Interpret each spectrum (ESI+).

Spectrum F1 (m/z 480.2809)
50-100%:
99.0442 [C5H7O2+]
10-50%:
259.1543 [C13H23O5+]	99.0805 [C6H11O+]
0-10%:
401.2169	357.1912	215.1281 [C11H19O4+]	187.1329 [C10H19O3+]	143.1068 [C8H15O2+]	143.0704	89.0598 [C4H9O2+]	87.0442	81.0701 [C6H9+]
Identity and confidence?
Likely formula C22H38O10 ([M+NH4]+, ion C22H42NO10+). Observed at 497 s.

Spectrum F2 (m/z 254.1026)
50-100%:
149.0236 [C8H5O3+]
10-50%:
89.0599 [C4H9O2+]
0-10%:
237.0761 [C12H13O5+]	139.0752
What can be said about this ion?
Composition C12H16NO5+; not identified further. Observed at 453 s.

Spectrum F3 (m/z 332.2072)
50-100%:
169.1225 [C10H17O2+]	151.1120 [C10H15O+]	133.1013 [C10H13+]
10-50%:
93.0700 [C7H9+]
0-10%:
314.3056	314.2471	297.1715	279.1583 [C16H23O4+]	269.2109	255.1214	237.1129 [C13H17O4+]	219.1378 [C14H19O2+]	195.1013	141.0904 [C8H13O2+]	123.1166 [C9H15+]	107.0855 [C8H11+]	95.0853 [C7H11+]	81.0700 [C6H9+]
Best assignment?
Likely formula C16H26O6 ([M+NH4]+, ion C16H30NO6+). Observed at 444 s.

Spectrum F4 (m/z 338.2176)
50-100%:
221.1022 [C9H17O6+]	117.0547 [C5H9O3+]
10-50%:
135.0652 [C5H11O4+]	87.0442 [C4H7O2+]
0-10%:
338.2174 [precursor]	239.1125	215.1280	179.0917	103.0390 [C4H7O3+]	83.0857
Best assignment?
Likely formula C15H28O7 ([M+NH4]+, ion C15H32NO7+). Likely class: Carboxylic acids and derivatives. Observed at 408 s.

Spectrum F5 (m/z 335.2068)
50-100%:
217.1072 [C10H17O5+]	173.0810 [C8H13O4+]	155.0704 [C8H11O3+]
10-50%:
111.0441 [C6H7O2+]
0-10%:
317.2118	299.2009	290.0808	261.1328 [C12H21O6+]	243.1379	211.1330	199.0963	129.0547 [C6H9O3+]	127.0755	101.0961 [C6H13O+]	101.0599 [C5H9O2+]	89.0598	83.0858	83.0494 [C5H7O+]
What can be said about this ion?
Likely formula C16H30O7 ([M+H]+, ion C16H31O7+). Likely class: Fatty Acyls. Observed at 473 s.

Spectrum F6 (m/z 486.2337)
50-100%:
193.0498 [C10H9O4+]	187.0967 [C9H15O4+]	149.0236 [C8H5O3+]
10-50%:
486.2332 [precursor]	423.1654 [C21H27O9+]	231.1235 [C11H19O5+]	155.0703 [C8H11O3+]	143.0703 [C7H11O3+]	133.0862 [C6H13O3+]	115.0755 [C6H11O2+]	111.0443 [C6H7O2+]	89.0599 [C4H9O2+]
0-10%:
237.0760 [C12H13O5+]	161.0812 [C7H13O4+]	129.0546 [C6H9O3+]	99.0805 [C6H11O+]	99.0443 [C5H7O2+]	87.0442 [C4H7O2+]
What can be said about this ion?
Likely formula C23H32O10 ([M+NH4]+, ion C23H36NO10+). Observed at 468 s.

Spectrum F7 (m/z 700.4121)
50-100%:
99.0441 [C5H7O2+]
10-50%:
133.0860 [C6H13O3+]	89.0599 [C4H9O2+]
0-10%:
489.2699	347.2068 [C17H31O7+]	231.1231	177.1123 [C8H17O4+]	143.0703 [C7H11O3+]	99.0806 [C6H11O+]	87.0442 [C4H7O2+]	81.0701
Best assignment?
Likely formula C32H58O15 ([M+NH4]+, ion C32H62NO15+). Likely class: Carboxylic acids and derivatives. Observed at 505 s.

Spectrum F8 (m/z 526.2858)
50-100%:
261.1335 [C12H21O6+]	187.0967 [C9H15O4+]	155.0705 [C8H11O3+]
10-50%:
403.1962	217.1073 [C10H17O5+]	173.0811 [C8H13O4+]	161.0813 [C7H13O4+]	143.0706 [C7H11O3+]	133.0859 [C6H13O3+]	129.0546 [C6H9O3+]	111.0442 [C6H7O2+]	89.0598 [C4H9O2+]
0-10%:
477.2317 [C22H37O11+]	305.1612	249.1327 [C11H21O6+]	115.0756 [C6H11O2+]	99.0445 [C5H7O2+]	83.0493 [C5H7O+]
Annotation?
Likely formula C23H40O12 ([M+NH4]+, ion C23H44NO12+). Observed at 443 s.

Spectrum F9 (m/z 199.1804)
50-100%:
199.1806 [precursor]	100.0758 [C5H10NO+]
10-50%:
83.0856 [C6H11+]
0-10%:
181.1229	170.1779	167.1071	158.0032	141.1388 [C8H17N2+]	139.1119 [C9H15O+]	139.0753	125.0024	121.1016 [C9H13+]	117.1024 [C5H13N2O+]	111.0443	107.0854 [C8H11+]	106.9920	95.0856	93.0700
Identity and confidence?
Likely formula C11H22N2O ([M+H]+, ion C11H23N2O+). Observed at 458 s.

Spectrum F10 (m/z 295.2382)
50-100%:
295.2383 [precursor]	168.1748 [C11H22N+]
10-50%:
100.1121 [C6H14N+]
0-10%:
277.2288	277.1785	277.1436	259.1698	227.1759 [C12H23N2O2+]	167.1069 [C10H15O2+]	166.1596	153.0913	149.0962 [C10H13O+]	125.0960	121.1013	109.0645	107.0853 [C8H11+]	98.0965	83.0857
What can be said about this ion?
Composition C17H31N2O2+; not identified further. Observed at 412 s.

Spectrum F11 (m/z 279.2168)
50-100%:
145.1224 [C8H17O2+]	87.0806 [C5H11O+]
10-50%:
279.2177 [precursor]	261.1489	261.0765	238.1780	205.0858	203.1636 [C11H23O3+]	173.0600	149.0235	131.0496	111.0806 [C7H11O+]	99.0442 [C5H7O2+]	85.0649 [C5H9O+]	80.9480
0-10%:
243.1380	117.0911 [C6H13O2+]	103.0754 [C5H11O2+]
Best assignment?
Likely formula C14H30O5 ([M+H]+, ion C14H31O5+). Observed at 410 s.
Chance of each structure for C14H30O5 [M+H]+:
  CCOCC(C)OCC(C)OCC(C)OCC(C)O (22%)
  2-[2-[2-(2-ethoxypropoxy)propoxy]propoxy]propan-1-ol, CCOC(C)COC(C)COC(C)COC(C)CO (10%)
  other (68%)

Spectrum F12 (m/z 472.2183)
50-100%:
173.0811 [C8H13O4+]	133.0861 [C6H13O3+]	101.0599 [C5H9O2+]	89.0599 [C4H9O2+]
10-50%:
455.2817	437.2572	419.2428	401.2331	383.2218	373.2379	355.2261	305.1951 [C15H29O6+]	149.0230 [C8H5O3+]	117.0548 [C5H9O3+]	99.0807 [C6H11O+]	99.0442 [C5H7O2+]	87.0443 [C4H7O2+]	81.0700 [C6H9+]
Identity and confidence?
Likely formula C22H30O10 ([M+NH4]+, ion C22H34NO10+). Observed at 394 s.

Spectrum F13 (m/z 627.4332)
50-100%:
210.1492 [C12H20NO2+]
10-50%:
627.4319 [precursor]	595.4123	369.2390 [C19H33N2O5+]	337.2130 [C18H29N2O4+]	259.2012 [C13H27N2O3+]	242.1748 [C13H24NO3+]	228.1593 [C12H22NO3+]	209.1657 [C12H21N2O+]	182.1543 [C11H20NO+]	133.0862	100.1122 [C6H14N+]	99.0443 [C5H7O2+]	89.0599
0-10%:
128.0707 [C6H10NO2+]	117.0547 [C5H9O3+]	111.0441 [C6H7O2+]	87.0443 [C4H7O2+]
What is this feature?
Likely formula C32H58N4O8 ([M+H]+, ion C32H59N4O8+). Likely class: Fatty Acyls. Observed at 405 s.

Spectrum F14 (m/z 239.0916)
50-100%:
149.0599 [C9H9O2+]	105.0336 [C7H5O+]
10-50%:
163.0755 [C10H11O2+]	117.0547 [C5H9O3+]
0-10%:
95.0492
Annotation?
Likely formula C12H14O5 ([M+H]+, ion C12H15O5+). Likely class: Benzene and substituted derivatives. Observed at 466 s.

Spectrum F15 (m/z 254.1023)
50-100%:
149.0236 [C8H5O3+]
10-50%:
89.0599 [C4H9O2+]
0-10%:
237.1485	237.0757	219.1378	208.1415	198.0842	160.1205	150.0639	135.1170	115.0756
Annotation?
Composition C12H16NO5+; not identified further. Observed at 484 s.
Chance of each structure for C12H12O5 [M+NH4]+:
  O=C1OCCOCCOC(=O)c2ccccc21 (23%)
  other (77%)

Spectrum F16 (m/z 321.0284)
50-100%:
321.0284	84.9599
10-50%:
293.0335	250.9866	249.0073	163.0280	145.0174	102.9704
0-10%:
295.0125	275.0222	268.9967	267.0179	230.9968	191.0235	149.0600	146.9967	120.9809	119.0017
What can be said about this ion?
No confident match or formula. Observed at 399 s.

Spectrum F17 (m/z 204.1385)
50-100%:
204.1385 [precursor]	91.0543 [C7H7+]
10-50%:
126.0914 [C7H12NO+]
0-10%:
98.0965 [C6H12N+]	96.0808 [C6H10N+]
Annotation?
Likely formula C13H17NO ([M+H]+, ion C13H18NO+). Observed at 464 s.

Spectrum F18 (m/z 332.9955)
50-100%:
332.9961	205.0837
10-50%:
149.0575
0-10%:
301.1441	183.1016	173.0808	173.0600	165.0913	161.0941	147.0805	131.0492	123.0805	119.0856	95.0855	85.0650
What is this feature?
No annotation. Observed at 423 s.

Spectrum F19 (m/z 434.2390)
50-100%:
169.0862 [C9H13O3+]	151.0755 [C9H11O2+]
10-50%:
389.1802 [C18H29O9+]	249.1338 [C11H21O6+]	217.1070 [C10H17O5+]	187.0967 [C9H15O4+]	155.0707 [C8H11O3+]	143.0706 [C7H11O3+]	141.0912 [C8H13O2+]	133.0860 [C6H13O3+]	125.0600 [C7H9O2+]	123.0803 [C8H11O+]	115.0753 [C6H11O2+]	111.0441 [C6H7O2+]	99.0443 [C5H7O2+]	95.0491 [C6H7O+]	89.0598 [C4H9O2+]	87.0442 [C4H7O2+]
Which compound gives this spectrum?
Likely formula C20H32O9 ([M+NH4]+, ion C20H36NO9+). Observed at 464 s.

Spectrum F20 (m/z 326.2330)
50-100%:
294.2067 [C17H28NO3+]	149.1326 [C11H17+]
10-50%:
326.2370	266.2115 [C16H28NO2+]	184.1699 [C11H22NO+]	167.1432 [C11H19O+]
0-10%:
309.1695	276.1957 [C17H26NO2+]	250.2169 [C16H28NO+]	193.0259	157.0496	121.1014 [C9H13+]	111.0441 [C6H7O2+]	109.1012 [C8H13+]	107.0856 [C8H11+]	97.0651 [C6H9O+]	93.0703 [C7H9+]	81.0700 [C6H9+]
Identity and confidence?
Composition C18H32NO4+; not identified further. Observed at 494 s.

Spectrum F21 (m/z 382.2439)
50-100%:
117.0547 [C5H9O3+]
10-50%:
265.1285 [C11H21O7+]	179.0916 [C7H15O5+]	87.0442 [C4H7O2+]
0-10%:
382.2430 [precursor]	283.1392 [C11H23O8+]	223.1173	187.0967	161.0810	133.0861 [C6H13O3+]	131.0705 [C6H11O3+]	89.0598	83.0858
Annotation?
Likely formula C17H32O8 ([M+NH4]+, ion C17H36NO8+). Observed at 417 s.

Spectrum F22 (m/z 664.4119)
50-100%:
133.0860 [C6H13O3+]	89.0599 [C4H9O2+]
10-50%:
177.1123 [C8H17O4+]	117.0548 [C5H9O3+]	99.0806 [C6H11O+]	87.0441 [C4H7O2+]	81.0701 [C6H9+]
0-10%:
647.3801	275.1835	231.1593	221.1370	187.1333	171.1016 [C9H15O3+]	151.0965	143.1063	131.0702 [C6H11O3+]	113.0960 [C7H13O+]	85.0649
Best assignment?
Likely formula C29H58O15 ([M+NH4]+, ion C29H62NO15+). Observed at 386 s.

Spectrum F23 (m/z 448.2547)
50-100%:
183.1018 [C10H15O3+]	165.0912 [C10H13O2+]
10-50%:
147.0805 [C10H11O+]	123.0805 [C8H11O+]	99.0441	89.0598
0-10%:
217.1073	169.0863	151.0761	137.0965 [C9H13O+]	133.0862	119.0854 [C9H11+]	113.0598	111.0443	105.0699 [C8H9+]	95.0856 [C7H11+]	93.0700 [C7H9+]	87.0444
What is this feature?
Level 3: related to the [M+NH4]+ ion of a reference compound, CC1=C(COC2OC(CO)C(O)C(O)C2O)C(C(CO)C(=O)O)CC1, with +C5H8 (+68.0626 Da). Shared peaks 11, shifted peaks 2. That gives C21H34O9 ([M+NH4]+). Treat the relationship as a lead only. Observed at 501 s.

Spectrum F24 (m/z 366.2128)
50-100%:
159.1018 [C8H15O3+]
10-50%:
275.1131	221.1385 [C10H21O5+]	173.0810 [C8H13O4+]	155.0704 [C8H11O3+]	129.0912 [C7H13O2+]	127.0755 [C7H11O2+]	89.0598 [C4H9O2+]	87.0443 [C4H7O2+]
0-10%:
313.1659 [C16H25O6+]	229.1437 [C12H21O4+]	173.1170 [C9H17O3+]	111.0442 [C6H7O2+]	107.0705 [C4H11O3+]	103.0392 [C4H7O3+]	101.0599 [C5H9O2+]	85.0650 [C5H9O+]	77.0236 [C2H5O3+]
What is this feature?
Likely formula C16H28O8 ([M+NH4]+, ion C16H32NO8+). Likely class: Carboxylic acids and derivatives. Observed at 465 s.

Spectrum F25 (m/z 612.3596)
50-100%:
99.0442 [C5H7O2+]
10-50%:
133.0861 [C6H13O3+]	89.0599 [C4H9O2+]
0-10%:
401.2175	347.2065 [C17H31O7+]	231.1232	177.1123 [C8H17O4+]	143.0705 [C7H11O3+]	99.0806 [C6H11O+]	87.0442 [C4H7O2+]	81.0701
What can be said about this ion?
Likely formula C28H50O13 ([M+NH4]+, ion C28H54NO13+). Observed at 506 s.

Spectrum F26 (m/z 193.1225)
50-100%:
175.1119 [C12H15O+]	157.1014 [C12H13+]
10-50%:
193.1226 [precursor]	147.1169 [C11H15+]	133.1013 [C10H13+]	120.0526	119.0856 [C9H11+]	119.0493 [C8H7O+]	91.0543 [C7H7+]
0-10%:
149.0236	147.0806 [C10H11O+]	133.0650 [C9H9O+]	131.0855 [C10H11+]	129.0699 [C10H9+]	109.0648 [C7H9O+]	105.0700 [C8H9+]	97.0648 [C6H9O+]	93.0701 [C7H9+]
Identity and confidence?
Composition C12H17O2+; not identified further. May be an in-source fragment. Observed at 404 s.

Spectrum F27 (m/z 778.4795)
50-100%:
99.0441 [C5H7O2+]	89.0598 [C4H9O2+]
10-50%:
133.0860 [C6H13O3+]	99.0805 [C6H11O+]	87.0442 [C4H7O2+]
0-10%:
231.1598	215.1285	187.1332 [C10H19O3+]	177.1123 [C8H17O4+]	143.1066 [C8H15O2+]	143.0708	131.0703	117.0549 [C5H9O3+]	113.0960	81.0700 [C6H9+]
Identity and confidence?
Likely formula C35H68O17 ([M+NH4]+, ion C35H72NO17+). Observed at 426 s.
Chance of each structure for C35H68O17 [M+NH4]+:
  C#CCOCCOCCOCCOCCOCCOCCOCCOCCOCCOCCOCCOCCOCCOCCOCCOCCO (16%)
  other (84%)

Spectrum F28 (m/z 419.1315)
50-100%:
419.1304 [precursor]	233.0423 [C10H10NaO5+]
10-50%:
237.0755 [C12H13O5+]	187.0965 [C9H15O4+]	155.0707 [C8H11O3+]
0-10%:
279.8173	209.0789 [C9H14NaO4+]	193.0494 [C10H9O4+]	153.0910 [C9H13O2+]	135.0806 [C9H11O+]	133.0854 [C6H13O3+]	111.0440 [C6H7O2+]	99.0805 [C6H11O+]	99.0439 [C5H7O2+]	95.0497 [C6H7O+]	89.0595 [C4H9O2+]	83.0492 [C5H7O+]	80.9479
Annotation?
Likely formula C19H24O9 ([M+Na]+, ion C19H24NaO9+). Another ion of the same compound would help confirm this. Observed at 468 s.

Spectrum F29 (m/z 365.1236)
50-100%:
217.1074 [C10H17O5+]	155.0704 [C8H11O3+]
10-50%:
173.0810 [C8H13O4+]
0-10%:
199.0967 [C10H15O4+]	129.0547	127.0754 [C7H11O2+]	111.0805	111.0442 [C6H7O2+]	89.0235	85.0649	83.0857	83.0493 [C5H7O+]
Which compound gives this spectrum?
Best ion formula, uncertain: C18H21O8+. Observed at 504 s.

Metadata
Source given for the study: environmental samples
Instrument: Q Exactive
Setting: coral reef
Material: reef water dissolved organic matter
Project: Moorea2021 Diel PearlJam Recharge
